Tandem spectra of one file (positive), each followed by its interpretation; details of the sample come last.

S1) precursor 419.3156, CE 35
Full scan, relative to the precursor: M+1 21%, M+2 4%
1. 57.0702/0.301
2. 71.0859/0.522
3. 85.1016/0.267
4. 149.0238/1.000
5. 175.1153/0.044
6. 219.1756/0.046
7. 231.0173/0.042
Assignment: C26H43O4+ fits the precursor and fragments; [M+H]+ of C26H42O4. Structure not assigned. RT = 2.3 min

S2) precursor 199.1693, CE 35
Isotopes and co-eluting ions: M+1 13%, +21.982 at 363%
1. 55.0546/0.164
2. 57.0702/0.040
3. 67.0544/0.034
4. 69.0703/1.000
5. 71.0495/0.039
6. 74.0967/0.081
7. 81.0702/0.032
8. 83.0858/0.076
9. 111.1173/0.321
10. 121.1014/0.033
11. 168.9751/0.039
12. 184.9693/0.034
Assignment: Ion formula C12H23O2+; adduct and structure open. RT = 2.3 min

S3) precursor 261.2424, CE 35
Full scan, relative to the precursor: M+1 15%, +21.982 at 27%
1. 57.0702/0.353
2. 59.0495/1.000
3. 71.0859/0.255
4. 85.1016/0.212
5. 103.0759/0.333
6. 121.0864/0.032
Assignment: C15H33O3+; most likely C15H32O3 as [M+H]+. No structure assigned. Likely class: Organooxygen compounds. RT = 2.3 min.
Structure candidates for C15H32O3 [M+H]+, most likely first: 1-[2-(2-methoxyethoxy)ethoxy]decane, CCCCCCCCCCOCCOCCOC, p=0.45; something else, p=0.55

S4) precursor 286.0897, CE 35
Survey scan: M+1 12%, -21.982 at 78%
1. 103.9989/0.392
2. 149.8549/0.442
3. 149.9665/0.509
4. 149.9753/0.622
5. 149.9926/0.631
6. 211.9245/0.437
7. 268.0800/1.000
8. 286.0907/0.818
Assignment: Unassigned. RT = 2.3 min

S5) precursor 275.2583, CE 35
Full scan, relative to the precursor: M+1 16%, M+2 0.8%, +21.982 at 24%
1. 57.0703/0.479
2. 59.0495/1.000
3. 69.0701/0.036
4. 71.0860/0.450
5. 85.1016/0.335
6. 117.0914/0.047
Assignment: C16H35O3+; most likely C16H34O3 as [M+H]+. No structure assigned. RT = 2.3 min.
Structure candidates for C16H34O3 [M+H]+, most likely first: 1-(1-decoxypropan-2-yloxy)propan-2-ol, CCCCCCCCCCOCC(C)OCC(C)O, p=0.11; CC(C)CCCC(C)CCOCC(C)OCC(C)O (in silico), p=0.08; something else, p=0.81

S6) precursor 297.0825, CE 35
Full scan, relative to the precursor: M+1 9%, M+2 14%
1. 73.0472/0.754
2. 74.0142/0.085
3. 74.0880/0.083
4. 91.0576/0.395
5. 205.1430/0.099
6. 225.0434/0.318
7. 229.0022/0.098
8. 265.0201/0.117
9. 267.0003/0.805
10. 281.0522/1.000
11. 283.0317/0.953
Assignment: Not annotated. RT = 2.3 min

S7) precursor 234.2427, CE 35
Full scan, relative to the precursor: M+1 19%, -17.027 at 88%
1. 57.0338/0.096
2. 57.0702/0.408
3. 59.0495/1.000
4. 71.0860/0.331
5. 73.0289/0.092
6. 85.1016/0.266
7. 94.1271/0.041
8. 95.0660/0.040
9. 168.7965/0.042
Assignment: C13H32NO2+; most likely C13H28O2 as [M+NH4]+. No structure assigned. Likely class: Organooxygen compounds. RT = 2.3 min

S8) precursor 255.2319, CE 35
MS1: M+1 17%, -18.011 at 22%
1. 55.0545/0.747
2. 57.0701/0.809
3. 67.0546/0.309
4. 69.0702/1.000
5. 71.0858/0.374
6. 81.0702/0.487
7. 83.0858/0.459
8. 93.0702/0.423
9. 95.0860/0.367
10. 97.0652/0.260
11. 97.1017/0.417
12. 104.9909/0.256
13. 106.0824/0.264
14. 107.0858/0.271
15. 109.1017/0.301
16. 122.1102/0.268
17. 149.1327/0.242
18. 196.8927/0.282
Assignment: Ion formula C16H31O2+; adduct and structure open. RT = 2.2 min

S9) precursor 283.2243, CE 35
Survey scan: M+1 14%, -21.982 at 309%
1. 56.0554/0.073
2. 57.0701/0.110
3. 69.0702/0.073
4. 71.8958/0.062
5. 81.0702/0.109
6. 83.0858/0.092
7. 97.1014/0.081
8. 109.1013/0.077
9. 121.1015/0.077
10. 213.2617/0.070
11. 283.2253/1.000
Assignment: C15H32NaO3+; most likely C15H32O3 as [M+Na]+. No structure assigned. Likely class: Organooxygen compounds. Another ion of the same compound would help confirm this. RT = 2.3 min

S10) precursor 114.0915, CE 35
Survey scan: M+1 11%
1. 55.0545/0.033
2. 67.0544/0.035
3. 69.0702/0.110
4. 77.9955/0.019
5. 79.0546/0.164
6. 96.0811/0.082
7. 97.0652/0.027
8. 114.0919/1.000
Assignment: Ion formula C6H12NO+; adduct and structure open. RT = 2.3 min

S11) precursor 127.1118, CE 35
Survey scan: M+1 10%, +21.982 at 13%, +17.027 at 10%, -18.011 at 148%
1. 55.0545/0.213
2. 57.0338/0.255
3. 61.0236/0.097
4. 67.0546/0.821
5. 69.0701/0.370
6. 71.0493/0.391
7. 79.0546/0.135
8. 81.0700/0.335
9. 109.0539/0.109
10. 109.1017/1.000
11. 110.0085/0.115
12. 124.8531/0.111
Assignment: C8H15O+; most likely C8H14O as [M+H]+. No structure assigned. RT = 2.2 min

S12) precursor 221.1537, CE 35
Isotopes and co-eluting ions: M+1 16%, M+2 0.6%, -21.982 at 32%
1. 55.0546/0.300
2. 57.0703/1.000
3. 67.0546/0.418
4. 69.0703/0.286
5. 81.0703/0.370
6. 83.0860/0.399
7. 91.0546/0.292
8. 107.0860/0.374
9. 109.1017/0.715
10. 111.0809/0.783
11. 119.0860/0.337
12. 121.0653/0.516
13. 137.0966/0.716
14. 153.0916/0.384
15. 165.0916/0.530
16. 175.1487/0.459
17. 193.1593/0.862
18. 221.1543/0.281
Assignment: Ion formula C14H21O2+; adduct and structure open. RT = 2.3 min

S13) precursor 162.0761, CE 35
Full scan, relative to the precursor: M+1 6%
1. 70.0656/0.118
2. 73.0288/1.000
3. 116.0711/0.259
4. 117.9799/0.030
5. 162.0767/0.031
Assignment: Ion formula C6H12NO4+; adduct and structure open. RT = 2.3 min

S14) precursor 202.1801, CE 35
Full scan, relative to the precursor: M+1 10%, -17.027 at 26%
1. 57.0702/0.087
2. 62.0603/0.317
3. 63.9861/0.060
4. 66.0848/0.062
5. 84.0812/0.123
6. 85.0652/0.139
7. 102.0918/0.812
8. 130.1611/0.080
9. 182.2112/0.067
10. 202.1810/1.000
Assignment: Putatively 4-Hydroxy-1-(2-hydroxyethyl)-2,2,6,6-tetramethylpiperidine (C11H23NO2, [M+H]+): CC1(C)CC(O)CC(C)(C)N1CCO. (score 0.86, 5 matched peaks). RT = 2.3 min

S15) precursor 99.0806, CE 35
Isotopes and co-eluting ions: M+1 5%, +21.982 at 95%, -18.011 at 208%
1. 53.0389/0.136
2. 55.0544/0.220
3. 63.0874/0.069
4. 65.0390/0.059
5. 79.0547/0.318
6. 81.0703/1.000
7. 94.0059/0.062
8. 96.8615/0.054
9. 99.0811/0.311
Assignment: C6H11O+; most likely C6H10O as [M+H]+. No structure assigned. RT = 2.3 min.
Structure candidates for C6H10O [M+H]+, most likely first: Cyclohexanone, O=C1CCCCC1, p=0.21; 3-methylcyclopentanone, CC1CCC(=O)C1, p=0.08; 4-hexen-3-one, CC=CC(=O)CC, p=0.07; something else, p=0.64

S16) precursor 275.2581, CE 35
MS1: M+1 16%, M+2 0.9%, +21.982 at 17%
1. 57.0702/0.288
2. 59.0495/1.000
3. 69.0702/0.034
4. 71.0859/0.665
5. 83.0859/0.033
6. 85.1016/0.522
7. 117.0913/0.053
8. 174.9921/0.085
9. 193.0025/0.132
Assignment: C16H35O3+; most likely C16H34O3 as [M+H]+. No structure assigned. RT = 2.3 min.
Structure candidates for C16H34O3 [M+H]+, most likely first: 1-(1-decoxypropan-2-yloxy)propan-2-ol, CCCCCCCCCCOCC(C)OCC(C)O, p=0.11; CC(C)CCCC(C)CCOCC(C)OCC(C)O (in silico), p=0.08; something else, p=0.81

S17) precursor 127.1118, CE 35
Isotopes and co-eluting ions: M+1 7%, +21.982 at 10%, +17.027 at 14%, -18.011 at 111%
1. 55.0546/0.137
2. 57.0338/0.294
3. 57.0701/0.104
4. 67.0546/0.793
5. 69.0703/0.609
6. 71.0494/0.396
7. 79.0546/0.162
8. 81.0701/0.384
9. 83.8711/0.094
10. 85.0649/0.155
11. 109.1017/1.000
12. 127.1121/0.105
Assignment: C8H15O+; most likely C8H14O as [M+H]+. No structure assigned. RT = 2.3 min

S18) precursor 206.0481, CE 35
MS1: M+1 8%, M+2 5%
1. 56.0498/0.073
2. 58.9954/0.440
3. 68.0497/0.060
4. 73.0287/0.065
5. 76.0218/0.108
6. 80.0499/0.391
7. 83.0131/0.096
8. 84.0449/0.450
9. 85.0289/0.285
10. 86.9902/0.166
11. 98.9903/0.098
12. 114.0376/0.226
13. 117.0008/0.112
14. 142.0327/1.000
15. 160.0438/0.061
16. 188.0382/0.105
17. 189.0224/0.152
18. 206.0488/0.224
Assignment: C7H12NO4S+; most likely C7H11NO4S as [M+H]+. No structure assigned. Likely class: Carboxylic acids and derivatives. RT = 2.3 min.
Structure candidates for C7H11NO4S [M+H]+, most likely first: 4-[[(1R)-1-carboxy-2-sulfanylethyl]amino]but-2-enoic acid, O=C(O)C=CCNC(CS)C(=O)O, p=0.17; O=C(O)CCC1NC(C(=O)O)CS1 (in silico), p=0.13; 4-[(2R)-2-amino-2-carboxyethyl]sulfanylbut-2-enoic acid, NC(CSCC=CC(=O)O)C(=O)O, p=0.04; something else, p=0.66

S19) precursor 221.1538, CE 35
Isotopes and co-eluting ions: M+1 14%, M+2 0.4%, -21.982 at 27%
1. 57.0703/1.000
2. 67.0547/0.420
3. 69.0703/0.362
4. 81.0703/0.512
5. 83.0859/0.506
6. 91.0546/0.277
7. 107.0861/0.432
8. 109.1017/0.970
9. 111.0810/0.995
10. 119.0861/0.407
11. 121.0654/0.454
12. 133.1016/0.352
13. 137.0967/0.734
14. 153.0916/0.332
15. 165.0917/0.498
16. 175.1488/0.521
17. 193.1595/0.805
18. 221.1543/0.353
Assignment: Ion formula C14H21O2+; adduct and structure open. RT = 2.3 min

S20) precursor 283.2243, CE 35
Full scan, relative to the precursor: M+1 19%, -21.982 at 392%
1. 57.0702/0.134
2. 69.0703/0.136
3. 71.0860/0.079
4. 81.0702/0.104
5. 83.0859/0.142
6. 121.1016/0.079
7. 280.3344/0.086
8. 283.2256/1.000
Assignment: C15H32NaO3+; most likely C15H32O3 as [M+Na]+. No structure assigned. Likely class: Organooxygen compounds. Another ion of the same compound would help confirm this. RT = 2.2 min

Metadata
Organism or sample type: Vibrio cholerae
Instrument: Thermo Fusion Orbitrap
Method: rp pos
Strain: N16961 background
Material: bacterial cells
Run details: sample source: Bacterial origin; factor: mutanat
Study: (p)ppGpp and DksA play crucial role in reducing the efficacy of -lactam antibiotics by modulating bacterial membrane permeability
